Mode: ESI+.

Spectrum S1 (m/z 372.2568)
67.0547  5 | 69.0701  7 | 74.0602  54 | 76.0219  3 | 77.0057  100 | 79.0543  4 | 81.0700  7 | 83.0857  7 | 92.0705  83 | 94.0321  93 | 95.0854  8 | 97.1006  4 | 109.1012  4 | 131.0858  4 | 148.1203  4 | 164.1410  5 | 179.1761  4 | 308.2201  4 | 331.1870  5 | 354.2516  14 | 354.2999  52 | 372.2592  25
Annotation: Best formula C20H37NO3S as [M+H]+; not identified further. Retention time: 320 s.
Peaks:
372.2592 = C20H38NO3S+ (precursor)
95.0854 = C7H11+
94.0321 = C2H8NOS+
92.0705 = C3H10NO2+
83.0857 = C6H11+
81.0700 = C6H9+
79.0543 = C6H7+
77.0057 = C2H5OS+
74.0602 = C3H8NO+
69.0701 = C5H9+
67.0547 = C5H7+

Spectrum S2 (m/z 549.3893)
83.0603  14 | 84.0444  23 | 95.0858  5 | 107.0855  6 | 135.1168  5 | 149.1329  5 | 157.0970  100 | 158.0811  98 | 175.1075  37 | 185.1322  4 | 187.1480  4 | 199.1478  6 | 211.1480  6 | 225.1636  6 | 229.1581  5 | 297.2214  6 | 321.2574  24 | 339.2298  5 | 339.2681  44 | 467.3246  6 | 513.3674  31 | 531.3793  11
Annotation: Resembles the [M+H]+ spectrum of Gln-DCA (CC(CCC(=O)NC(CCC(N)=O)C(=O)O)C1CCC2C3CCC4CC(O)CCC4(C)C3CC(O)C12C, m/z 521.3585); the precursor differs by +C2H4. Likely C31H52N2O6, observed as [M+H]+. Retention time: 321 s.
Peaks:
531.3793 = C31H51N2O5+
513.3674 = C31H49N2O4+
339.2681 = C24H35O+
297.2214 = C21H29O+
229.1581 = C16H21O+
225.1636 = C17H21+
211.1480 = C16H19+
199.1478 = C15H19+
187.1480 = C14H19+
185.1322 = C14H17+
175.1075 = C7H15N2O3+
158.0811 = C7H12NO3+
157.0970 = C7H13N2O2+
149.1329 = C11H17+
135.1168 = C10H15+
107.0855 = C8H11+
95.0858 = C7H11+
84.0444 = C4H6NO+
83.0603 = C4H7N2+

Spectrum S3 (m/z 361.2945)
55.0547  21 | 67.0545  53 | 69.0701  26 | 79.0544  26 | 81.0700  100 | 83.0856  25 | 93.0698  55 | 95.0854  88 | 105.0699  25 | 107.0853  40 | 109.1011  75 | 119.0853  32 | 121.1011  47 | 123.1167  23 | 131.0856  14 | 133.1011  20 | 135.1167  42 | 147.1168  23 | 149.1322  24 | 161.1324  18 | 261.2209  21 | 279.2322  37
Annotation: Likely formula C20H40O5 ([M+H]+, ion C20H41O5+). Estimated probability 0.97. Retention time: 322 s.
Peaks:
279.2322 = C18H31O2+
261.2209 = C18H29O+
161.1324 = C12H17+
149.1322 = C11H17+
147.1168 = C11H15+
135.1167 = C10H15+
133.1011 = C10H13+
131.0856 = C10H11+
123.1167 = C9H15+
119.0853 = C9H11+
109.1011 = C8H13+
107.0853 = C8H11+
105.0699 = C8H9+
95.0854 = C7H11+
93.0698 = C7H9+
83.0856 = C6H11+
81.0700 = C6H9+
79.0544 = C6H7+
69.0701 = C5H9+
67.0545 = C5H7+
55.0547 = C4H7+

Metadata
Source given for the study: environmental samples
Instrument: Q Exactive
Study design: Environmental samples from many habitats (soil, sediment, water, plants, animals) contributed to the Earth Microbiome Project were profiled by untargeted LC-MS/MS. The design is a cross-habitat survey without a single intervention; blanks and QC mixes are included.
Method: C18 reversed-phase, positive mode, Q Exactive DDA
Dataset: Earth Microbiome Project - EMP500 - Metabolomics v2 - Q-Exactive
